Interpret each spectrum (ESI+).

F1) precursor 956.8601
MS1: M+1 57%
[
599.497:71.1
599.523:25.3 <C36H71O6+>
600.523:29.6 <C35H70NO6+>
627.535:19.9 <C41H71O4+>
659.602:58.0 <C43H79O4+>
660.597:39.7 <C42H78NO4+>
661.599:60.1 <C42H79NO4+•>
662.618:17.9
940.843:17.8 <C61H112O6+•>
956.851:100.0
]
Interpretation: Level 4: C61H114NO6+. RT 9.8 min. Collision energy 20.

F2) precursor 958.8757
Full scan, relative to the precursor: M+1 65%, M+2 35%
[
293.282:4.4
407.368:5.6 <C30H47+>
603.532:6.8
631.565:100.0 <C41H75O4+>
632.569:43.5
633.569:5.1
659.591:54.6 <C42H77NO4+•>
660.603:24.1 <C43H80O4+•>
661.616:4.6 <C43H81O4+>
958.885:30.2 <C61H116NO6+ (precursor)>
]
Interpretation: The ion is C61H116NO6+. (p = 0.99). RT 9.9 min. Collision energy 20.

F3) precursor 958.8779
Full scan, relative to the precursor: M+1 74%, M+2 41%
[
603.538:9.1 <C39H71O4+>
604.531:7.5 <C38H70NO4+>
631.564:100.0 <C41H75O4+>
632.570:40.0
633.577:6.2
659.593:52.8
660.601:25.4
661.599:6.4
941.869:4.8
958.879:25.6 <C61H116NO6+ (precursor)>
]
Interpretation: Lipid: TG 58:3 (C61H112O6, [M+NH4]+). Sum composition; the individual chains are not resolved. RT 9.9 min. Collision energy 20.

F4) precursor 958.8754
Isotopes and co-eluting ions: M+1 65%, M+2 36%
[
407.359:4.7
603.503:5.0 <C38H67O5+>
603.535:6.9 <C39H71O4+>
631.565:100.0 <C41H75O4+>
632.568:43.9
633.569:10.1
659.597:44.7 <C43H79O4+>
660.596:26.7 <C42H78NO4+>
661.594:6.8
958.874:23.0 <C61H116NO6+ (precursor)>
]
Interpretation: The ion is C61H116NO6+. Class: Glycerolipids. (p = 0.99). RT 10.0 min. Collision energy 20.

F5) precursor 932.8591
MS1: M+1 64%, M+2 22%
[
603.536:37.2 <C39H71O4+>
604.538:18.2
605.543:24.8 <C38H71NO4+•>
631.552:12.9 <C40H73NO4+•>
631.574:25.1
632.564:14.9 <C40H74NO4+>
633.583:100.0 <C41H77O4+>
634.570:18.9
634.599:12.5
635.582:8.1
]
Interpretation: The ion is C59H114NO6+. Class: Glycerolipids. (p = 0.97). RT 10.0 min. Collision energy 20.

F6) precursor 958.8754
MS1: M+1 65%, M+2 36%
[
109.097:4.0
603.537:15.9 <C39H71O4+>
604.524:5.5
631.564:100.0 <C41H75O4+>
632.567:52.5 <C40H74NO4+>
633.568:9.4
659.595:58.3 <C43H79O4+>
660.602:26.8
661.608:4.4
958.872:36.5 <C61H116NO6+ (precursor)>
]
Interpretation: The ion is C61H116NO6+. Class: Glycerolipids. (p = 0.99). RT 10.0 min. Collision energy 20.

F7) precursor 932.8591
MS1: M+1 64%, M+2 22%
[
603.535:56.0 <C39H71O4+>
604.529:21.1 <C38H70NO4+>
605.533:11.8
605.557:9.6
606.548:9.3 <C38H72NO4+>
631.567:42.3 <C41H75O4+>
633.581:100.0 <C41H77O4+>
634.583:48.3
635.589:21.7
932.864:38.6 <C59H114NO6+ (precursor)>
]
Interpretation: The ion is C59H114NO6+. Class: Glycerolipids. (p = 1.00). RT 10.0 min. Collision energy 20.

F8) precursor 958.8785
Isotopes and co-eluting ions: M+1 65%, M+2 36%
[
575.505:11.0 <C37H67O4+>
603.533:26.6 <C39H71O4+>
631.564:100.0 <C41H75O4+>
632.564:49.9 <C40H74NO4+>
633.577:10.1
659.596:56.0 <C43H79O4+>
660.601:20.8
661.610:19.5
662.611:6.1
958.875:37.8 <C61H116NO6+ (precursor)>
]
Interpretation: The ion is C61H116NO6+. (p = 0.99). RT 10.0 min. Collision energy 20.

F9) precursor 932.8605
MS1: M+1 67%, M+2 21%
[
603.536:96.3 <C39H71O4+>
604.539:38.3
605.548:25.7
631.566:43.0 <C41H75O4+>
632.573:16.4 <C41H76O4+•>
633.573:100.0 <C40H75NO4+•>
634.579:48.0 <C40H76NO4+>
634.606:16.7
635.602:28.6 <C41H79O4+>
932.852:42.6
]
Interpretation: The ion is C59H114NO6+. Class: Glycerolipids. (p = 0.99). RT 10.0 min. Collision energy 20.

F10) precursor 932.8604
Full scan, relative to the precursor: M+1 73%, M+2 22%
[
575.501:35.3
603.529:94.3
604.541:46.2 <C39H72O4+•>
631.570:30.6 <C41H75O4+>
632.566:36.5 <C40H74NO4+>
633.572:100.0 <C40H75NO4+•>
635.594:93.9
636.598:59.8 <C40H78NO4+>
659.601:28.2 <C43H79O4+>
932.857:43.3 <C59H114NO6+ (precursor)>
]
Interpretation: The ion is C59H114NO6+. Class: Glycerolipids. (p = 0.99). RT 10.0 min. Collision energy 20.

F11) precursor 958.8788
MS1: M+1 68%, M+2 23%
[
603.531:20.6
629.523:28.3
629.552:55.2 <C41H73O4+>
630.560:34.4 <C41H74O4+•>
631.569:100.0 <C41H75O4+>
632.570:35.4
657.579:21.7
661.611:56.8 <C43H81O4+>
662.612:22.6
958.886:42.1 <C61H116NO6+ (precursor)>
]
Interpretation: The ion is C61H116NO6+. (p = 0.99). RT 10.0 min. Collision energy 20.

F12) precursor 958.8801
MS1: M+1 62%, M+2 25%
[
603.531:22.3
629.544:51.1
630.536:27.0
630.565:21.6 <C37H76NO6+>
631.567:100.0 <C41H75O4+>
632.568:45.3
659.596:20.4 <C43H79O4+>
661.614:68.7 <C43H81O4+>
662.614:32.7 <C42H80NO4+>
958.882:51.3 <C61H116NO6+ (precursor)>
]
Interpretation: The ion is C61H116NO6+. Class: Glycerolipids. (p = 0.95). RT 10.0 min. Collision energy 20.

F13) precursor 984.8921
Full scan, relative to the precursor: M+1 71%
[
629.550:100.0 <C41H73O4+>
630.554:44.2
657.582:90.1 <C43H77O4+>
658.594:43.0 <C43H78O4+•>
687.630:49.3 <C45H83O4+>
688.610:25.9
688.645:24.6 <C41H86NO6+>
689.642:11.3 <C45H85O4+>
967.853:15.0
984.895:70.3 <C63H118NO6+ (precursor)>
]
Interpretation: The ion is C63H118NO6+. Class: Glycerolipids. (p = 0.99). RT 10.0 min. Collision energy 20.

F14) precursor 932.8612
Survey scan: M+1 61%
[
575.511:81.1
576.502:41.8 <C36H66NO4+>
603.516:44.7
603.543:72.6
631.565:78.0 <C41H75O4+>
632.575:42.2 <C41H76O4+•>
633.584:37.5 <C41H77O4+>
635.609:100.0
659.600:64.0 <C43H79O4+>
932.860:84.9 <C59H114NO6+ (precursor)>
]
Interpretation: The ion is best explained as C59H114NO6+. RT 10.0 min. Collision energy 20.

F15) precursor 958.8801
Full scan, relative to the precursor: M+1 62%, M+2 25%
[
263.230:15.1
603.536:21.5 <C39H71O4+>
629.550:94.0 <C41H73O4+>
630.558:45.9 <C41H74O4+•>
631.564:100.0 <C41H75O4+>
632.569:59.3
659.596:20.0 <C43H79O4+>
661.609:91.1
662.615:55.1
958.872:73.4 <C61H116NO6+ (precursor)>
]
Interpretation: triacylglycerol; TG 58:3; C61H112O6; [M+NH4]+. Only the total of carbons and double bonds is known. RT 10.0 min. Collision energy 20.

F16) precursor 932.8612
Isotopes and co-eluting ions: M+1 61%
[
575.490:29.6 <C36H65NO4+•>
575.515:23.8
603.531:31.1
631.566:41.4 <C41H75O4+>
632.560:31.2 <C40H74NO4+>
635.596:100.0 <C41H79O4+>
636.601:23.9
659.588:50.8 <C42H77NO4+•>
660.603:22.9 <C43H80O4+•>
932.862:35.6 <C59H114NO6+ (precursor)>
]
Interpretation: The ion is C59H114NO6+. Class: Glycerolipids. (p = 0.97). RT 10.1 min. Collision energy 20.

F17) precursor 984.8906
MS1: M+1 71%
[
601.522:24.1 <C39H69O4+>
629.531:48.5
629.562:37.7
630.556:40.9 <C41H74O4+•>
657.577:100.0
658.581:45.7
685.616:21.5 <C45H81O4+>
687.625:74.0
688.625:34.3
984.887:59.5 <C63H118NO6+ (precursor)>
]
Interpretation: Formula only (level 4): ion C63H118NO6+; adduct uncertain. RT 10.1 min. Collision energy 20.

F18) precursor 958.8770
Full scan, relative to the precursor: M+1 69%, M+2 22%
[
629.549:48.7 <C41H73O4+>
630.555:29.8
631.550:45.8
631.574:32.9
632.562:16.5 <C40H74NO4+>
659.598:34.5 <C43H79O4+>
661.615:100.0 <C43H81O4+>
662.608:16.8 <C42H80NO4+>
662.633:24.5
958.878:48.6 <C61H116NO6+ (precursor)>
]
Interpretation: The ion is C61H116NO6+. Class: Glycerolipids. (p = 0.97). RT 10.1 min. Collision energy 20.

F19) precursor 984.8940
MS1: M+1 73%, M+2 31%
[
629.550:100.0 <C41H73O4+>
630.550:45.2 <C40H72NO4+>
657.548:16.1 <C42H73O5+>
657.583:48.5 <C43H77O4+>
658.576:19.2 <C42H76NO4+>
685.615:15.3 <C45H81O4+>
687.593:11.8 <C44H79O5+>
687.631:55.5 <C45H83O4+>
688.625:44.4 <C44H82NO4+>
984.895:53.3 <C63H118NO6+ (precursor)>
]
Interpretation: The ion is C63H118NO6+. Class: Glycerolipids. (p = 0.99). RT 10.1 min. Collision energy 20.

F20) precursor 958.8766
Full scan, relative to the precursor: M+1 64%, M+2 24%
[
601.514:58.3
629.547:68.6
631.549:23.7
631.573:41.2
659.596:37.0 <C43H79O4+>
660.609:19.3 <C43H80O4+•>
661.611:100.0 <C43H81O4+>
662.610:47.7 <C42H80NO4+>
662.644:22.8 <C43H84NO3+>
958.876:45.6 <C61H116NO6+ (precursor)>
]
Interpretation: The ion is C61H116NO6+. Class: Glycerolipids. (p = 0.96). RT 10.1 min. Collision energy 20.

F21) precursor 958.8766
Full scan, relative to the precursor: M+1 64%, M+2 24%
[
601.519:38.6 <C39H69O4+>
629.550:54.8 <C41H73O4+>
630.557:25.2 <C41H74O4+•>
631.565:54.2 <C41H75O4+>
632.566:19.4
659.585:27.1 <C42H77NO4+•>
660.594:18.7 <C42H78NO4+>
661.606:100.0 <C42H79NO4+•>
662.606:23.5
958.877:44.9 <C61H116NO6+ (precursor)>
]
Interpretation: The ion is C61H116NO6+. (p = 0.96). RT 10.1 min. Collision energy 20.

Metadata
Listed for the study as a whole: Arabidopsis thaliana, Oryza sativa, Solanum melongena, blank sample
Instrument: Waters XEVO-G2QTOF
Data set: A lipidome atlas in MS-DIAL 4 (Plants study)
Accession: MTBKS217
